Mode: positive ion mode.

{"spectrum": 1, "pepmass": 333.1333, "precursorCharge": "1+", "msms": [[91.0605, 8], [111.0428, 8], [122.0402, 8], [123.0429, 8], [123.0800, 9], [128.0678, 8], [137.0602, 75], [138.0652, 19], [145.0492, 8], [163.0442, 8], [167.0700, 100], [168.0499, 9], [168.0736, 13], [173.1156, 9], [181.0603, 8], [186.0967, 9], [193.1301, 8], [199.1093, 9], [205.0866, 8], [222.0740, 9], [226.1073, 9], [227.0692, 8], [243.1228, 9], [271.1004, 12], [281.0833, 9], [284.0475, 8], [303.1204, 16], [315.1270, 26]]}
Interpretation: The ion is C18H21O6+. Observed at 2.7 min.

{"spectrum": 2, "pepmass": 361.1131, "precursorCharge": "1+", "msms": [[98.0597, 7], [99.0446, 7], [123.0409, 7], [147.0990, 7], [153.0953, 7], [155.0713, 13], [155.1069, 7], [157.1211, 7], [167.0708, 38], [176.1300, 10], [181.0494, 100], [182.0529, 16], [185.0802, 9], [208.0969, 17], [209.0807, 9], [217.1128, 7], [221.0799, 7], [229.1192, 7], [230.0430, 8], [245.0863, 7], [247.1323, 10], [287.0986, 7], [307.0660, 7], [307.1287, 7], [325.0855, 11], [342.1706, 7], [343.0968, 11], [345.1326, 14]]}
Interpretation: The ion is C15H21O10+. Observed at 2.7 min.

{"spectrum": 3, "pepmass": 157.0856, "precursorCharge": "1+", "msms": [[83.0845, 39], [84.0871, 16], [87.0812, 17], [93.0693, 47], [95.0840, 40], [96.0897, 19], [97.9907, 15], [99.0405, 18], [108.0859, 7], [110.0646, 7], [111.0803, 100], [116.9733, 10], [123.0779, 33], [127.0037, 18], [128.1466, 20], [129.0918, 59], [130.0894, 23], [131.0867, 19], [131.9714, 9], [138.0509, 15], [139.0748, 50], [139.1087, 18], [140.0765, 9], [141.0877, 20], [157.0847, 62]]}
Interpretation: Peaks explained: 129.0918 C7H13O2+, 111.0803 C7H11O+. The ion is C8H13O3+. Observed at 3.1 min.

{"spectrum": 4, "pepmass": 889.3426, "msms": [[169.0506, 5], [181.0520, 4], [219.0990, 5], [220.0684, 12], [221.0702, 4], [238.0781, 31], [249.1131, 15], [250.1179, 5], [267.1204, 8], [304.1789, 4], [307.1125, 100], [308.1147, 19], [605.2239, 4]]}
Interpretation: No annotation. Observed at 3.2 min.

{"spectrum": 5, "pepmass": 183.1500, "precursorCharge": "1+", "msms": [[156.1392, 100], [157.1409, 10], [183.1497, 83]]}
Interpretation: C10H19N2O+; most likely C10H18N2O as [M+H]+. No structure assigned. Observed at 3.3 min.

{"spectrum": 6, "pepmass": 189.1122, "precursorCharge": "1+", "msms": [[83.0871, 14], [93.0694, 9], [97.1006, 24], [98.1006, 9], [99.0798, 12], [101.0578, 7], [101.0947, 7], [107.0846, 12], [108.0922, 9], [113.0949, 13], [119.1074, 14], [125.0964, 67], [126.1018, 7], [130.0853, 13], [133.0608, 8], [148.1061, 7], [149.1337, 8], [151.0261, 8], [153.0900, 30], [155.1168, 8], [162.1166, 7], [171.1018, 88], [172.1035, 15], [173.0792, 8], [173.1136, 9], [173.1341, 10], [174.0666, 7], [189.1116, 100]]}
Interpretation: The ion is C9H17O4+. Observed at 3.3 min.
Ranked candidates for C9H16O4 [M+H]+: Azelaic acid, O=C(O)CCCCCCCC(=O)O, p=0.25; something else, p=0.75

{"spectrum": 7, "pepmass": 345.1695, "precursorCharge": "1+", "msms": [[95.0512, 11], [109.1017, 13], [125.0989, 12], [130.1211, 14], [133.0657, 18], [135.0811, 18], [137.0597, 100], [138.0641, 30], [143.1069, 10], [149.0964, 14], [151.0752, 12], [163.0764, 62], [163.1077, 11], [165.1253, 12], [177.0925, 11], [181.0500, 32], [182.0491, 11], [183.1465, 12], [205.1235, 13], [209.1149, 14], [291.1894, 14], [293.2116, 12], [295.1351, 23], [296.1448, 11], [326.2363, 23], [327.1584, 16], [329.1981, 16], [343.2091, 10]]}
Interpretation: The ion is C20H25O5+. Observed at 3.6 min.
Ranked candidates: Secoisolariciresinol, COc1cc(CC(CO)C(CO)Cc2ccc(O)c(OC)c2)ccc1O as [M+H-H2O]+, p=0.24; 3,4-Divanillyltetrahydrofuran, COc1cc(CC2COCC2Cc2ccc(O)c(OC)c2)ccc1O as [M+H]+, p=0.08; something else, p=0.68

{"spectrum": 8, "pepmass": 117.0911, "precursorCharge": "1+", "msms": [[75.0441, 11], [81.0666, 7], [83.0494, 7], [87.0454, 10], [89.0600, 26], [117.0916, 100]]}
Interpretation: C6H13O2+; most likely C6H12O2 as [M+H]+. No structure assigned. Likely class: Fatty Acyls. Observed at 3.7 min.
Ranked candidates for C6H12O2 [M+H]+: hexanoate, CCCCCC(=O)O, p=0.37; 4-Methylvaleric acid, CC(C)CCC(=O)O, p=0.07; 2-Methylvaleric Acid, CCCC(C)C(=O)O, p=0.04; 2,2-dimethylbutyric acid, CCC(C)(C)C(=O)O, p=0.03; 2-ethylbutyric acid, CCC(CC)C(=O)O, p=0.03; something else, p=0.46

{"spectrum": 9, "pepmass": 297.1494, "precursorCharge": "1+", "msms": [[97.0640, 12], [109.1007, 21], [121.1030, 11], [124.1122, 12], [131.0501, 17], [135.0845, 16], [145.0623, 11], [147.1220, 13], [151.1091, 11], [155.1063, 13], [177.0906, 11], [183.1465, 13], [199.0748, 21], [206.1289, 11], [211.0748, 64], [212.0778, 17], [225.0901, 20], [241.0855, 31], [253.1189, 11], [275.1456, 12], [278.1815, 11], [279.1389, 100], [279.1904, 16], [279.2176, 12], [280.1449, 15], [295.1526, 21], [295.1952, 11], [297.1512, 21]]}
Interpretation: The ion is C19H21O3+. Observed at 3.7 min.
Ranked candidates for C19H20O3 [M+H]+: Cryptotanshinone, CC1COC2=C1C(=O)C(=O)c1c2ccc2c1CCCC2(C)C, p=0.09; acerogenin E, O=C1CCCCc2ccc(O)c(c2)-c2cc(ccc2O)CC1, p=0.03; something else, p=0.88

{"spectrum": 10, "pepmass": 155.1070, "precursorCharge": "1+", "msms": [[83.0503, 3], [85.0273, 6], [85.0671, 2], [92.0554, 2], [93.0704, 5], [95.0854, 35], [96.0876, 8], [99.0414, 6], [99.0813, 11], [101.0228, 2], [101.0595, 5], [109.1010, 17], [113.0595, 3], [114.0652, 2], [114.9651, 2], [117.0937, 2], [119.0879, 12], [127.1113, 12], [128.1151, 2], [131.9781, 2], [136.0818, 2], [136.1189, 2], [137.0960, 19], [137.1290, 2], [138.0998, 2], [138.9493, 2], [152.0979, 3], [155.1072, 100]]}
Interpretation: C9H15O2+; most likely C9H14O2 as [M+H]+. No structure assigned. Likely class: Lactones. Observed at 3.8 min.
Ranked candidates for C9H14O2 [M+H]+: Octahydrocoumarin, trans-(-)-, O=C1CCC2CCCCC2O1, p=0.17; 5-pent-1-enyloxolan-2-one, CCCC=CC1CCC(=O)O1, p=0.17; 5-(3-methylbut-1-enyl)oxolan-2-one, CC(C)C=CC1CCC(=O)O1, p=0.05; 5-(2,2-dimethylcyclopropyl)oxolan-2-one, CC1(C)CC1C1CCC(=O)O1, p=0.03; something else, p=0.58

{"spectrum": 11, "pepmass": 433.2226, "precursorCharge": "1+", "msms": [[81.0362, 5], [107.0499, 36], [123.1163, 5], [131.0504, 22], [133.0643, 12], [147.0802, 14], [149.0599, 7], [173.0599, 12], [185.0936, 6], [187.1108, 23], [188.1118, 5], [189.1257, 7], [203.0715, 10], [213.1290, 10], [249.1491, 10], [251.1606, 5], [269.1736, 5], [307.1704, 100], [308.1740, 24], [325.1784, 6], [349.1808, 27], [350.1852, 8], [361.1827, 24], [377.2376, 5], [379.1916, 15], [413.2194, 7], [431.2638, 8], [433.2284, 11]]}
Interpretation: C24H33O7+; most likely C24H32O7 as [M+H]+. No structure assigned. Observed at 3.9 min.

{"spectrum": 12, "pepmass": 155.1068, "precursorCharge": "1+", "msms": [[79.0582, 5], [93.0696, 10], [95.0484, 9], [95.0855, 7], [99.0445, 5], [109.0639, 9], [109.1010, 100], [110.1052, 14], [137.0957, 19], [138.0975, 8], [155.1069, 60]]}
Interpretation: Main product ions: 137.0957 C9H13O+, 109.1010 C8H13+. The ion is C9H15O2+. Observed at 4.6 min.

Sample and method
Listed for the study as a whole: Homo sapiens, environmental samples
Acquired on: maXis
Preparation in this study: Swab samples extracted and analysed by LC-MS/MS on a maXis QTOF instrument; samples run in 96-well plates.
Sample metadata: material: house floor surface
Title: Amazon skin and environmental samples
